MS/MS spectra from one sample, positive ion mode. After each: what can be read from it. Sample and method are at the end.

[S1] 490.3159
VERY STRONG, over 50% | 472.304 [C28H42NO5+ loss of H2O],490.314 [precursor]
STRONG, 20 to 50% | 110.096 [C7H12N+]
MEDIUM, 5 to 20% | 416.314 [C26H42NO3+ loss of C2H2O3]
Best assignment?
Ion formula C28H44NO6+; adduct and structure open. Observed at 6.1 min.
Ranked candidates for C28H43NO6 [M+H]+: Borrelidin, CC1CC(C)CC(C)C(O)C(C#N)=CC=CCC(C2CCCC2C(=O)O)OC(=O)CC(O)C(C)C1 (0.14) | something else (0.86)

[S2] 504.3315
VERY STRONG, over 50% | 110.096 [C7H12N+],486.319 [C29H44NO5+ loss of H2O],504.331 [precursor]
STRONG, 20 to 50% | 430.329 [C27H44NO3+ loss of C2H2O3]
MEDIUM, 5 to 20% | 468.311
Which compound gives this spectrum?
C29H46NO6+; most likely C29H45NO6 as [M+H]+. No structure assigned. Observed at 6.2 min.

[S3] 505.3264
VERY STRONG, over 50% | 487.315 [C28H43N2O5+ loss of H2O],505.326 [precursor]
MEDIUM, 5 to 20% | 389.279 [C23H37N2O3+ loss of C5H8O3],469.305 [C28H41N2O4+ loss of 2 H2O],488.318
Annotation?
Ion formula C28H45N2O6+; adduct and structure open. Observed at 6.2 min.

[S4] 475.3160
VERY STRONG, over 50% | 475.315 [precursor]
MEDIUM, 5 to 20% | 276.195 [C17H26NO2+ loss of C10H17NO3],457.304 [C27H41N2O4+ loss of H2O],458.307
WEAK, up to 5% | 142.086 [C7H12NO2+],229.157 [C16H21O+],247.168 [C16H23O2+],309.216 [C17H29N2O3+ loss of C10H14O2],323.232 [C18H31N2O3+ loss of C9H12O2],458.204
Identity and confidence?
Ion formula C27H43N2O5+; adduct and structure open. Observed at 6.3 min.

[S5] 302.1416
VERY STRONG, over 50% | 126.021 [C2H8NO3S+ loss of C12H16O],177.127 [C12H17O+ loss of C2H7NO3S],302.141 [precursor]
STRONG, 20 to 50% | 135.116 [C10H15+ loss of C4H9NO4S],149.132 [C11H17+ loss of C3H7NO4S]
MEDIUM, 5 to 20% | 133.101 [C10H13+ loss of C4H11NO4S],159.116 [C12H15+ loss of C2H9NO4S],242.114,260.127,290.015
What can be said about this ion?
C14H24NO4S+; most likely C14H23NO4S as [M+H]+. No structure assigned. Observed at 6.3 min.

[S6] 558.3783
VERY STRONG, over 50% | 558.376 [precursor]
STRONG, 20 to 50% | 148.111 [C10H14N+]
MEDIUM, 5 to 20% | 150.127 [C10H16N+]
WEAK, up to 5% | 149.115,540.366 [C33H50NO5+ loss of H2O]
What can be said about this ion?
Best ion formula, uncertain: C33H52NO6+. This ion alone may not settle the call. Observed at 6.4 min.

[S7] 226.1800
VERY STRONG, over 50% | 226.180 [precursor]
STRONG, 20 to 50% | 163.148 [C12H19+ loss of CH5NO2],180.174 [C12H22N+ loss of CH2O2]
MEDIUM, 5 to 20% | 81.069 [C6H9+ loss of C7H15NO2],95.085 [C7H11+ loss of C6H13NO2],173.132 [C13H17+ loss of 2 H2O + NH3],181.158 [C12H21O+ loss of CH3NO],198.185 [C12H24NO+ loss of CO],208.169 [C13H22NO+ loss of H2O]
WEAK, up to 5% | 83.085 [C6H11+ loss of C7H13NO2]
What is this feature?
Ion formula C13H24NO2+; adduct and structure open. Observed at 6.4 min.

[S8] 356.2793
VERY STRONG, over 50% | 356.278 [precursor]
MEDIUM, 5 to 20% | 58.065 [C3H8N+],123.116 [C9H15+],140.143 [C9H18N+]
WEAK, up to 5% | 81.069 [C6H9+],84.080 [C5H10N+],217.142 [C11H21O4+ loss of C9H17N]
Identity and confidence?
Ion formula C20H38NO4+; adduct and structure open. Class: Fatty Acyls. Observed at 6.5 min.

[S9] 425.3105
VERY STRONG, over 50% | 59.049 [C3H7O+],117.090 [C6H13O2+]
MEDIUM, 5 to 20% | 57.033 [C3H5O+],99.080 [C6H11O+],115.075 [C6H11O2+],175.132 [C9H19O3+]
WEAK, up to 5% | 101.096,393.217
Identity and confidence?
Tentative: PPG (7) (C21H44O8, [M+H]+), O(CC(C)OCC(C)OCC(C)OCC(C)OCC(C)O)C(C)COC(C)CO, or a close isomer. Belongs to Organooxygen compounds. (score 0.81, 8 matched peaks). Observed at 6.5 min.

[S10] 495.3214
VERY STRONG, over 50% | 495.320 [precursor]
MEDIUM, 5 to 20% | 147.116 [C11H15+],175.111 [C12H15O+],303.206 [C18H27N2O2+ loss of C12H16O2],333.216 [C19H29N2O3+ loss of C11H14O],477.307
WEAK, up to 5% | 152.106 [C9H14NO+],315.205 [C19H27N2O2+ loss of C11H16O2],463.149,467.326 [C29H43N2O3+ loss of CO]
What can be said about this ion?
Ion formula C30H43N2O4+; adduct and structure open. Observed at 6.6 min.

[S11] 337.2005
VERY STRONG, over 50% | 235.132 [C14H19O3+ loss of C5H10O2],337.200 [precursor]
MEDIUM, 5 to 20% | 97.028 [C5H5O2+],129.054 [C6H9O3+],151.075 [C9H11O2+ loss of C10H18O3],189.127 [C13H17O+ loss of C6H12O4],207.137 [C13H19O2+ loss of C6H10O3],231.137 [C15H19O2+ loss of C4H10O3],305.174,319.190
Identity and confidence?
C19H29O5+; most likely C19H28O5 as [M+H]+. No structure assigned. Observed at 6.6 min.

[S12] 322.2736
VERY STRONG, over 50% | 254.210 [C15H28NO2+ loss of C5H8],322.273 [precursor]
STRONG, 20 to 50% | 118.086 [C5H12NO2+],130.086 [C6H12NO2+ loss of C14H24],184.132 [C10H18NO2+ loss of C10H18],186.148 [C10H20NO2+ loss of C10H16],252.195 [C15H26NO2+ loss of C5H10]
MEDIUM, 5 to 20% | 69.069 [C5H9+],101.059 [C5H9O2+],198.148 [C11H20NO2+ loss of C9H16]
Best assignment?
C20H36NO2+; most likely C20H35NO2 as [M+H]+. No structure assigned. Observed at 6.7 min.

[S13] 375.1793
VERY STRONG, over 50% | 375.176 [precursor]
MEDIUM, 5 to 20% | 297.147 [C19H21O3+ loss of C2H6O3],311.163 [C20H23O3+ loss of CH2O2 + H2O],315.158 [C19H23O4+ loss of C2H4O2],329.174 [C20H25O4+ loss of CH2O2],343.153 [C20H23O5+ loss of CH4O],357.168 [C21H25O5+ loss of H2O],357.204
WEAK, up to 5% | 255.137 [C17H19O2+ loss of C4H8O4],269.153 [C18H21O2+ loss of C3H6O4]
What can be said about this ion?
C21H27O6+; most likely C21H26O6 as [M+H]+. No structure assigned. Observed at 6.7 min.

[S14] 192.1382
VERY STRONG, over 50% | 192.137 [precursor]
STRONG, 20 to 50% | 119.049 [C8H7O+ loss of C4H11N]
WEAK, up to 5% | 100.075 [C5H10NO+ loss of C7H8]
What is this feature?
Ion formula C12H18NO+; adduct and structure open. Class: Benzene and substituted derivatives. Observed at 6.9 min.

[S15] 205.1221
VERY STRONG, over 50% | 205.122 [precursor]
WEAK, up to 5% | 85.028 [C4H5O2+ loss of C9H12],119.085 [C9H11+ loss of C4H6O2],121.101 [C9H13+ loss of C4H4O2],145.101 [C11H13+ loss of C2H4O2],159.116 [C12H15+ loss of CH2O2],163.111 [C11H15O+ loss of C2H2O],177.090 [C11H13O2+ loss of C2H4],177.127 [C12H17O+ loss of CO],187.111 [C13H15O+ loss of H2O]
What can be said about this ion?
Ion formula C13H17O2+; adduct and structure open. Observed at 6.9 min.

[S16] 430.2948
VERY STRONG, over 50% | 96.080 [C6H10N+],112.075 [C6H10NO+],430.295 [precursor]
STRONG, 20 to 50% | 235.115,236.117
MEDIUM, 5 to 20% | 109.064 [C7H9O+],121.064 [C8H9O+],126.091 [C7H12NO+],234.111 [C13H16NO3+ loss of C13H24O],237.119
Identity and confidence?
Ion formula C26H40NO4+; adduct and structure open. Observed at 7.0 min.

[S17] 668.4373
VERY STRONG, over 50% | 298.200 [C16H28NO4+],668.435 [precursor]
STRONG, 20 to 50% | 88.039 [C3H6NO2+],155.106 [C9H15O2+],280.189 [C16H26NO3+],650.423 [C36H60NO9+ loss of H2O]
MEDIUM, 5 to 20% | 121.100 [C9H13+],175.148 [C13H19+],211.132 [C12H19O3+],632.415
Which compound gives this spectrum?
Ion formula C36H62NO10+; adduct and structure open. Observed at 7.1 min.

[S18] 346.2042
VERY STRONG, over 50% | 176.073 [C7H14NO2S+ loss of C10H18O2],194.084 [C7H16NO3S+ loss of C10H16O],298.200 [C16H28NO4+ loss of CH4S]
STRONG, 20 to 50% | 158.063 [C7H12NOS+ loss of C10H20O3],328.192 [C17H30NO3S+ loss of H2O],346.202 [precursor]
MEDIUM, 5 to 20% | 110.059 [C6H8NO+],128.070 [C6H10NO2+],159.047 [C7H11O2S+ loss of C10H21NO2]
WEAK, up to 5% | 135.116 [C10H15+]
What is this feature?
Best ion formula, uncertain: C17H32NO4S+. Observed at 7.2 min.

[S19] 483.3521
VERY STRONG, over 50% | 59.049 [C3H7O+],117.090 [C6H13O2+]
STRONG, 20 to 50% | 175.132 [C9H19O3+]
MEDIUM, 5 to 20% | 57.034 [C3H5O+],99.080 [C6H11O+],115.075 [C6H11O2+],423.172
WEAK, up to 5% | 121.101,151.076,451.156
What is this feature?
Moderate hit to PPG (8), CC(O)COC(C)COC(C)COC(C)COC(C)COC(C)COC(C)COC(C)CO; C24H50O9 as [M+H]+. The formula is firmer than the structure. Class: Organooxygen compounds. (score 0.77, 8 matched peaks). Observed at 7.2 min.

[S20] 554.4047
VERY STRONG, over 50% | 554.403 [precursor]
STRONG, 20 to 50% | 312.216 [C17H30NO4+],518.381 [C31H52NO5+ loss of 2 H2O],536.392 [C31H54NO6+ loss of H2O]
MEDIUM, 5 to 20% | 156.101 [C8H14NO2+],462.355 [C28H48NO4+ loss of C3H8O3],480.366 [C28H50NO5+ loss of C3H6O2],500.371 [C31H50NO4+ loss of 3 H2O],519.385,537.396
What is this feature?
C31H56NO7+; most likely C31H55NO7 as [M+H]+. No structure assigned. Observed at 7.2 min.

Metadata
Source given for the study: environmental samples
MS platform: LTQ Orbitrap Elite
Preparation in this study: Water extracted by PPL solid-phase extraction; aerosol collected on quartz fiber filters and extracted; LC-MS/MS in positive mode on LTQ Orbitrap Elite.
Sample metadata: extract: PPL solid-phase extraction; method: LC-MS/MS positive mode, LTQ Orbitrap Elite; material: seawater or river water; setting: pier ocean water; latitude and longitude as deposited: 32.58 N, 117.14 W; site: Imperial Beach
Data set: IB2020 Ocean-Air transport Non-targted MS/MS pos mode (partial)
